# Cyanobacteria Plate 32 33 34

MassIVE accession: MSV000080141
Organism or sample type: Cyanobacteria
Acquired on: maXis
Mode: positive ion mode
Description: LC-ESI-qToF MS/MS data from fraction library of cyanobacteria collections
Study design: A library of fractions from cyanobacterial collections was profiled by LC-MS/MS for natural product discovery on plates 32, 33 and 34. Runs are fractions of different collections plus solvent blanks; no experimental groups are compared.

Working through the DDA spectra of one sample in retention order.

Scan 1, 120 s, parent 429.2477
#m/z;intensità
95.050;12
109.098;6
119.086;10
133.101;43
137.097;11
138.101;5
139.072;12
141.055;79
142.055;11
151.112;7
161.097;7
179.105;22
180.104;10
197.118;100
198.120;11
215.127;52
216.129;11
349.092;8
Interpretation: Ion formula C22H37O8+; adduct and structure open.
Peak formulas, by exact mass: 95.050 C6H7O+ | 119.086 C9H11+ | 137.097 C9H13O+ | 141.055 C7H9O3+ | 151.112 C10H15O+ | 179.105 C11H15O2+ | 197.118 C11H17O3+ | 215.127 C11H19O4+

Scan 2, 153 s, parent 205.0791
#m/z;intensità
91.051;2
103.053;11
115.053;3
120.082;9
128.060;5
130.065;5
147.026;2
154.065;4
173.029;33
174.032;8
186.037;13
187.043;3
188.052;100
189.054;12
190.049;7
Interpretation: Likely formula C11H12N2S ([M+H]+, ion C11H13N2S+).
Peak formulas, by exact mass: 103.053 C8H7+ | 120.082 C8H10N+ (C3H3NS lost) | 130.065 C9H8N+ (C2H5NS lost) | 154.065 C11H8N+ (H5NS lost) | 173.029 C10H7NS+• | 188.052 C11H10NS+ (NH3 lost)
Possible structures for C11H12N2S [M+H]+ (probability): 2-phenyl-1-(thiazol-2-yl)ethanamine, NC(Cc1ccccc1)c1nccs1, p=17% | CC(N)(c1ccccc1)c1nccs1 (in silico), p=3% | something else, p=80%

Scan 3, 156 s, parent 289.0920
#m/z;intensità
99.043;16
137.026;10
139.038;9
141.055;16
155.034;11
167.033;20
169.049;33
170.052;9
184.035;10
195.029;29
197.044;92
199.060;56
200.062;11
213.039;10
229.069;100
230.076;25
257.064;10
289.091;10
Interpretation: Likely formula C12H16O8 ([M+H]+, ion C12H17O8+).
Peak formulas, by exact mass: 99.043 C5H7O2+ | 139.038 C7H7O3+ | 141.055 C7H9O3+ | 155.034 C7H7O4+ | 167.033 C8H7O4+ | 169.049 C8H9O4+ | 195.029 C9H7O5+ (C3H10O3 lost) | 197.044 C9H9O5+ (C3H8O3 lost) | 199.060 C9H11O5+ (C3H6O3 lost) | 213.039 C9H9O6+ (C3H8O2 lost) | 229.069 C10H13O6+ (C2H4O2 lost) | 289.091 precursor

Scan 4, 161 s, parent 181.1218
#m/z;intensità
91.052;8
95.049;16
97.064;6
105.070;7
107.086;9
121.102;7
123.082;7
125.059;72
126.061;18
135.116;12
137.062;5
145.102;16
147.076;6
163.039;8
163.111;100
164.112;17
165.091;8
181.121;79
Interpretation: Likely formula C11H16O2 ([M+H]+, ion C11H17O2+).
Peak formulas, by exact mass: 95.049 C6H7O+ (C5H10O lost) | 97.064 C6H9O+ (C5H8O lost) | 105.070 C8H9+ (C3H8O2 lost) | 107.086 C8H11+ (C3H6O2 lost) | 121.102 C9H13+ (C2H4O2 lost) | 125.059 C7H9O2+ (C4H8 lost) | 135.116 C10H15+ (CH2O2 lost) | 163.111 C11H15O+ (H2O lost) | 165.091 C10H13O2+ (CH4 lost) | 181.121 precursor
Possible structures for C11H16O2 [M+H]+ (probability): 3-methyl-1-(7-oxabicyclo[2.2.1]heptan-2-yl)but-2-en-1-one, CC(C)=CC(=O)C1CC2CCC1O2, p=10% | 2,2-dimethyl-5,6,7,8-tetrahydro-3H-chromen-4-one, CC1(C)CC(=O)C2=C(CCCC2)O1, p=6% | CC(C)=CC(=O)CC1CCCC1=O (in silico), p=3% | something else, p=81%

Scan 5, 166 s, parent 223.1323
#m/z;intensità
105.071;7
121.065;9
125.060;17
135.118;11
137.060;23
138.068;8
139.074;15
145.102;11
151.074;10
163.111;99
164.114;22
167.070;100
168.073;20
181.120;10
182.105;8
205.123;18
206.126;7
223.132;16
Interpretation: Ion formula C13H19O3+; adduct and structure open.
Peak formulas, by exact mass: 105.071 C8H9+ | 121.065 C8H9O+ | 125.060 C7H9O2+ (C6H10O lost) | 137.060 C8H9O2+ (C5H10O lost) | 163.111 C11H15O+ (C2H4O2 lost) | 167.070 C9H11O3+ (C4H8 lost) | 205.123 C13H17O2+ (H2O lost) | 223.132 precursor

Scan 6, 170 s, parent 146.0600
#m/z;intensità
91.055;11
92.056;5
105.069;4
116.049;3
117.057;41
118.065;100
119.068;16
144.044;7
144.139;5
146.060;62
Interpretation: Ion formula C9H8NO+; adduct and structure open.
Peak formulas, by exact mass: 117.057 C8H7N+• | 118.065 C8H8N+ (CO lost) | 146.060 precursor

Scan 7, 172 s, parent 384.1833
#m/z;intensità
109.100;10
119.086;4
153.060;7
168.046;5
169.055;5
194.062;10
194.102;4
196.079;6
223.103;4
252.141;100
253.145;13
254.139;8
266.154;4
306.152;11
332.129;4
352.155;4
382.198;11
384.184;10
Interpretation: No confident match or formula.

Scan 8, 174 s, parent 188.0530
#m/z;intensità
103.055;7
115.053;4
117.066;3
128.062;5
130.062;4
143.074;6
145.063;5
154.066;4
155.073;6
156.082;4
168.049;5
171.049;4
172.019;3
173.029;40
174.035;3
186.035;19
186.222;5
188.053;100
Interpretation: Ion formula C11H10NS+; adduct and structure open. Possibly formed in the source.
Peak formulas, by exact mass: 103.055 C8H7+ (C3H3NS lost) | 128.062 C10H8+• | 154.066 C11H8N+ (H2S lost) | 155.073 C11H9N+• | 156.082 C11H10N+ (S lost) | 173.029 C10H7NS+• | 188.053 precursor

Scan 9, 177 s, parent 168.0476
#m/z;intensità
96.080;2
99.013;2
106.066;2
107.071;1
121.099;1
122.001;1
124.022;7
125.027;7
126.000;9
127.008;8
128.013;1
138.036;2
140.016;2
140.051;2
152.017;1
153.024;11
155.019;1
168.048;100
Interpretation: Ion formula C8H10NOS+; adduct and structure open.
Peak formulas, by exact mass: 96.080 C6H10N+ (C2OS lost) | 106.066 C7H8N+ (CH2OS lost) | 124.022 C6H6NS+ (C2H4O lost) | 126.000 C5H4NOS+ (C3H6 lost) | 127.008 C5H5NOS+• | 138.036 C7H8NS+ (CH2O lost) | 140.016 C6H6NOS+ (C2H4 lost) | 152.017 C7H6NOS+ (CH4 lost) | 153.024 C7H7NOS+• | 168.048 precursor

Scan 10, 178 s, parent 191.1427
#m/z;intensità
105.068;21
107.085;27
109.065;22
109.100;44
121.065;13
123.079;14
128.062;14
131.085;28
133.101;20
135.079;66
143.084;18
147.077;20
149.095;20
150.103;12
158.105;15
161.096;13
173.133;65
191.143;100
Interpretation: Ion formula C13H19O+; adduct and structure open.
Peak formulas, by exact mass: 107.085 C8H11+ (C5H8O lost) | 109.065 C7H9O+ (C6H10 lost) | 109.100 C8H13+ (C5H6O lost) | 121.065 C8H9O+ (C5H10 lost) | 131.085 C10H11+ (C3H8O lost) | 135.079 C9H11O+ (C4H8 lost) | 143.084 C11H11+ (C2H8O lost) | 149.095 C10H13O+ (C3H6 lost) | 161.096 C11H13O+ (C2H6 lost) | 173.133 C13H17+ (H2O lost) | 191.143 precursor

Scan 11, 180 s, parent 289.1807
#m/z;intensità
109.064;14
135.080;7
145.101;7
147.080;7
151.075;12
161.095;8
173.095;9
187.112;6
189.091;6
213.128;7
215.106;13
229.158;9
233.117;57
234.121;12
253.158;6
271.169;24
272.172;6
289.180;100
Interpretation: Ion formula C18H25O3+; adduct and structure open.
Peak formulas, by exact mass: 109.064 C7H9O+ | 135.080 C9H11O+ | 147.080 C10H11O+ | 151.075 C9H11O2+ | 161.095 C11H13O+ | 173.095 C12H13O+ | 187.112 C13H15O+ | 189.091 C12H13O2+ | 213.128 C15H17O+ (C3H8O2 lost) | 215.106 C14H15O2+ (C4H10O lost) | 229.158 C16H21O+ (C2H4O2 lost) | 233.117 C14H17O3+ (C4H8 lost) | 253.158 C18H21O+ (2 H2O lost) | 271.169 C18H23O2+ (H2O lost) | 289.180 precursor

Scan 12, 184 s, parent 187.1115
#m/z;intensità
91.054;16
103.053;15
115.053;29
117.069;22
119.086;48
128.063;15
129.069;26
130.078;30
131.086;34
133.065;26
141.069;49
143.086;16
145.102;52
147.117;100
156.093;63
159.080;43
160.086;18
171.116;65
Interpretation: Best ion formula, uncertain: C13H15O+.
Peak formulas, by exact mass: 91.054 C7H7+ (C6H8O lost) | 115.053 C9H7+ (C4H8O lost) | 119.086 C9H11+ (C4H4O lost) | 128.063 C10H8+• | 129.069 C10H9+ (C3H6O lost) | 130.078 C10H10+• | 131.086 C10H11+ (C3H4O lost) | 133.065 C9H9O+ (C4H6 lost) | 141.069 C11H9+ (C2H6O lost) | 143.086 C11H11+ (C2H4O lost) | 156.093 C12H12+• | 159.080 C11H11O+ (C2H4 lost)

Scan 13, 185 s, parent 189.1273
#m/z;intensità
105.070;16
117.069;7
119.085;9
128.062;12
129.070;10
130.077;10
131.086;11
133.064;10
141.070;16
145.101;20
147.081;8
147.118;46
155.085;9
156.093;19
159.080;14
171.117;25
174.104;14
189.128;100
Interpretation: Ion formula C13H17O+; adduct and structure open.
Peak formulas, by exact mass: 105.070 C8H9+ (C5H8O lost) | 117.069 C9H9+ (C4H8O lost) | 119.085 C9H11+ (C4H6O lost) | 128.062 C10H8+• | 129.070 C10H9+ (C3H8O lost) | 130.077 C10H10+• | 131.086 C10H11+ (C3H6O lost) | 133.064 C9H9O+ (C4H8 lost) | 141.070 C11H9+ (C2H8O lost) | 147.081 C10H11O+ (C3H6 lost) | 147.118 C11H15+ (C2H2O lost) | 155.085 C12H11+ (CH6O lost) | 156.093 C12H12+• | 159.080 C11H11O+ (C2H6 lost) | 171.117 C13H15+ (H2O lost) | 174.104 C12H14O+• | 189.128 precursor

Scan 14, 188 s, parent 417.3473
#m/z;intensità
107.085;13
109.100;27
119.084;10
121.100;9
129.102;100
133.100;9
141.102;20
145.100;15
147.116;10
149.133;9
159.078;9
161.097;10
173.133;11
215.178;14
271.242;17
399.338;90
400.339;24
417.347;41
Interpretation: Best formula C26H44N2O2 as [M+H]+; not identified further.
Peak formulas, by exact mass: 107.085 C8H11+ | 109.100 C8H13+ | 121.100 C9H13+ | 129.102 C6H13N2O+ | 141.102 C7H13N2O+ | 147.116 C11H15+ | 149.133 C11H17+ | 161.097 C11H13O+ | 173.133 C13H17+ | 215.178 C16H23+ | 271.242 C20H31+ | 399.338 C26H43N2O+ (H2O lost) | 417.347 precursor

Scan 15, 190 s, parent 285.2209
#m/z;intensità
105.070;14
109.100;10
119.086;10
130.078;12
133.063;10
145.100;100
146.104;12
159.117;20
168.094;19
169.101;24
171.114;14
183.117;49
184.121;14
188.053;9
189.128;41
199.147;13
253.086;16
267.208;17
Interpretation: Ion formula C20H29O+; adduct and structure open.
Peak formulas, by exact mass: 105.070 C8H9+ | 109.100 C8H13+ | 119.086 C9H11+ | 130.078 C10H10+• | 159.117 C12H15+ | 168.094 C13H12+• | 169.101 C13H13+ | 183.117 C14H15+ | 189.128 C13H17O+ (C7H12 lost)

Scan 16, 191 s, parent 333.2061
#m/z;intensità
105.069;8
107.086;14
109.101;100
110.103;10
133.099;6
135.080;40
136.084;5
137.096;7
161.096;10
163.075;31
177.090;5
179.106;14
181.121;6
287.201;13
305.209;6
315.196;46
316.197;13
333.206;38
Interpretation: Ion formula C20H29O4+; adduct and structure open.
Peak formulas, by exact mass: 105.069 C8H9+ | 107.086 C8H11+ | 109.101 C8H13+ | 135.080 C9H11O+ | 137.096 C9H13O+ | 161.096 C11H13O+ | 163.075 C10H11O2+ | 177.090 C11H13O2+ | 179.106 C11H15O2+ | 181.121 C11H17O2+ | 287.201 C19H27O2+ (CH2O2 lost) | 305.209 C19H29O3+ (CO lost) | 315.196 C20H27O3+ (H2O lost) | 333.206 precursor

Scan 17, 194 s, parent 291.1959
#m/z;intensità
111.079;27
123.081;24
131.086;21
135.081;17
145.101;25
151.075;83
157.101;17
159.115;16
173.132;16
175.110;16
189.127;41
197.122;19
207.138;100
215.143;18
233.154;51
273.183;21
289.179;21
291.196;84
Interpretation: Ion formula C18H27O3+; adduct and structure open.
Peak formulas, by exact mass: 123.081 C8H11O+ | 131.086 C10H11+ | 135.081 C9H11O+ | 151.075 C9H11O2+ | 157.101 C12H13+ | 173.132 C13H17+ | 189.127 C13H17O+ | 207.138 C13H19O2+ (C5H8O lost) | 215.143 C15H19O+ (C3H8O2 lost) | 233.154 C15H21O2+ (C3H6O lost) | 273.183 C18H25O2+ (H2O lost) | 291.196 precursor

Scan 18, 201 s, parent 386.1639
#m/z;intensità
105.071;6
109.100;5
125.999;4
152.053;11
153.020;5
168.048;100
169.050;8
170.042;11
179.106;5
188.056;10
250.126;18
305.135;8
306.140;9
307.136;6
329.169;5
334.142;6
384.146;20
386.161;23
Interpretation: Not annotated.

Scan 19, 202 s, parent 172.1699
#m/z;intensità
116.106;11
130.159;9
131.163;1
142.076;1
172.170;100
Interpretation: Likely formula C10H21NO ([M+H]+, ion C10H22NO+). Class: Carboxylic acids and derivatives.
Peak formulas, by exact mass: 116.106 C6H14NO+ (C4H8 lost) | 130.159 C8H20N+ (C2H2O lost) | 172.170 precursor
Possible structures for C10H21NO [M+H]+ (probability): N,N-Dibutylacetamide, CCCCN(CCCC)C(C)=O, p=38% | something else, p=62%

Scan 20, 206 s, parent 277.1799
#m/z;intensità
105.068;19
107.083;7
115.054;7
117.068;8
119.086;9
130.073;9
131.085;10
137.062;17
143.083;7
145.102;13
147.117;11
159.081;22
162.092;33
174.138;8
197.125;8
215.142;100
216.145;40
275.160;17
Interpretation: Ion formula C17H25O3+; adduct and structure open.
Peak formulas, by exact mass: 115.054 C9H7+ | 119.086 C9H11+ | 131.085 C10H11+ | 147.117 C11H15+ | 159.081 C11H11O+ | 215.142 C15H19O+ (C2H6O2 lost)

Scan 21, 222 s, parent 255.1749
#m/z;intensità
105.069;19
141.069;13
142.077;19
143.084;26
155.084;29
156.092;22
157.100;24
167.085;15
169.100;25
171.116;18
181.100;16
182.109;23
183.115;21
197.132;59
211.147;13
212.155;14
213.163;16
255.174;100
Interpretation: Ion formula C18H23O+; adduct and structure open.
Peak formulas, by exact mass: 105.069 C8H9+ | 141.069 C11H9+ | 142.077 C11H10+• | 167.085 C13H11+ (C5H12O lost) | 169.100 C13H13+ (C5H10O lost) | 171.116 C13H15+ (C5H8O lost) | 181.100 C14H13+ (C4H10O lost) | 182.109 C14H14+• | 183.115 C14H15+ (C4H8O lost) | 197.132 C15H17+ (C3H6O lost) | 211.147 C16H19+ (C2H4O lost) | 212.155 C16H20+• | 213.163 C16H21+ (C2H2O lost) | 255.174 precursor

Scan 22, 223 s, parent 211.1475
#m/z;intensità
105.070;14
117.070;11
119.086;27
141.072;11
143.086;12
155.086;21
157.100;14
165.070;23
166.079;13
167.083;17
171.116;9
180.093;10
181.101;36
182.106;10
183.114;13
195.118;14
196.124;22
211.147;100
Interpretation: Ion formula C16H19+; adduct and structure open.
Peak formulas, by exact mass: 105.070 C8H9+ | 117.070 C9H9+ (C7H10 lost) | 119.086 C9H11+ (C7H8 lost) | 143.086 C11H11+ (C5H8 lost) | 155.086 C12H11+ (C4H8 lost) | 171.116 C13H15+ (C3H4 lost) | 181.101 C14H13+ (C2H6 lost) | 195.118 C15H15+ (CH4 lost) | 196.124 C15H16+• | 211.147 precursor

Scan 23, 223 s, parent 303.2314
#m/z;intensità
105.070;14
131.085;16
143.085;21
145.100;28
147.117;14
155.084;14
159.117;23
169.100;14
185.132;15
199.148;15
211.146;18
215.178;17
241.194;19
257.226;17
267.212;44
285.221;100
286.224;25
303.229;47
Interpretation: Ion formula C20H31O2+; adduct and structure open.
Peak formulas, by exact mass: 105.070 C8H9+ | 131.085 C10H11+ | 143.085 C11H11+ | 147.117 C11H15+ | 159.117 C12H15+ | 185.132 C14H17+ | 199.148 C15H19+ | 215.178 C16H23+ (C4H8O2 lost) | 241.194 C18H25+ (C2H6O2 lost) | 257.226 C19H29+ (CH2O2 lost) | 267.212 C20H27+ (2 H2O lost) | 285.221 C20H29O+ (H2O lost) | 303.229 precursor

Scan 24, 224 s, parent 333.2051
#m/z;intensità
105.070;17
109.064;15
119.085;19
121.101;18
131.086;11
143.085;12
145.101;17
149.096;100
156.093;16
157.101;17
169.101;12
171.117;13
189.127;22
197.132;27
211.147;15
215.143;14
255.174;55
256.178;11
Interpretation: Ion formula C20H29O4+; adduct and structure open.
Peak formulas, by exact mass: 105.070 C8H9+ | 109.064 C7H9O+ | 119.085 C9H11+ | 121.101 C9H13+ | 131.086 C10H11+ | 143.085 C11H11+ | 149.096 C10H13O+ | 156.093 C12H12+• | 157.101 C12H13+ | 169.101 C13H13+ | 171.117 C13H15+ | 189.127 C13H17O+ | 197.132 C15H17+ | 211.147 C16H19+ | 215.143 C15H19O+ | 255.174 C18H23O+ (C2H6O3 lost)

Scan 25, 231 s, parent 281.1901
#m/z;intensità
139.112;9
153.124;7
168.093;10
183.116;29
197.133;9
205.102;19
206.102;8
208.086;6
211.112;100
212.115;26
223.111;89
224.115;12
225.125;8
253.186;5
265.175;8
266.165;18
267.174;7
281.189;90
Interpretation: Ion formula C20H25O+; adduct and structure open.
Peak formulas, by exact mass: 139.112 C9H15O+ | 183.116 C14H15+ (C6H10O lost) | 197.133 C15H17+ (C5H8O lost) | 211.112 C15H15O+ (C5H10 lost) | 223.111 C16H15O+ (C4H10 lost) | 266.165 C19H22O+• | 267.174 C19H23O+ (CH2 lost) | 281.189 precursor

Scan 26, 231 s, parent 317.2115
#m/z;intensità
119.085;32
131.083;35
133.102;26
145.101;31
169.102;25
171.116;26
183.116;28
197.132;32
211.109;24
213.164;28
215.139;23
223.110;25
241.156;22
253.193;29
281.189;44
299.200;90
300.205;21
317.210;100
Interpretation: Ion formula C20H29O3+; adduct and structure open.
Peak formulas, by exact mass: 119.085 C9H11+ | 169.102 C13H13+ | 171.116 C13H15+ | 183.116 C14H15+ | 197.132 C15H17+ | 213.164 C16H21+ | 253.193 C19H25+ (CH2O2 + H2O lost) | 281.189 C20H25O+ (2 H2O lost) | 299.200 C20H27O2+ (H2O lost) | 317.210 precursor
Possible structures for C20H30O4 [M+H-H2O]+ (probability): CC1(C(=O)O)CCCC2(C)C3CCC4CC3(CCC12)CC4C(=O)O, p=15% | something else, p=85%

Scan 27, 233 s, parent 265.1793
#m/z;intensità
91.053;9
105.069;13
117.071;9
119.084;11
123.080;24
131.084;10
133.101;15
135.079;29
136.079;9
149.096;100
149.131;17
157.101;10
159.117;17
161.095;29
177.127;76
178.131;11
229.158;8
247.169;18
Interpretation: Ion formula C16H25O3+; adduct and structure open.
Peak formulas, by exact mass: 91.053 C7H7+ | 105.069 C8H9+ | 117.071 C9H9+ | 119.084 C9H11+ | 123.080 C8H11O+ | 131.084 C10H11+ | 135.079 C9H11O+ | 149.096 C10H13O+ | 159.117 C12H15+ | 161.095 C11H13O+ | 177.127 C12H17O+ (C4H8O2 lost) | 229.158 C16H21O+ (2 H2O lost) | 247.169 C16H23O2+ (H2O lost)

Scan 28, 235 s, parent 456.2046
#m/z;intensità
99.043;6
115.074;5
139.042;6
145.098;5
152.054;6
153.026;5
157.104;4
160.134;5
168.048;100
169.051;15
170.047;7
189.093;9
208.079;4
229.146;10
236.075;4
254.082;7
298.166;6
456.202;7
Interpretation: No confident match or formula.

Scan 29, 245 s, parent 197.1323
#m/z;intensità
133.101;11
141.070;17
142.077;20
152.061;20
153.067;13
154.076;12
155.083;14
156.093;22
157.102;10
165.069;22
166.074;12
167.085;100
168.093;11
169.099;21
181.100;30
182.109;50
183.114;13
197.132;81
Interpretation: Ion formula C15H17+; adduct and structure open.
Peak formulas, by exact mass: 141.070 C11H9+ (C4H8 lost) | 142.077 C11H10+• | 156.093 C12H12+• | 157.102 C12H13+ (C3H4 lost) | 167.085 C13H11+ (C2H6 lost) | 168.093 C13H12+• | 181.100 C14H13+ (CH4 lost) | 182.109 C14H14+• | 197.132 precursor
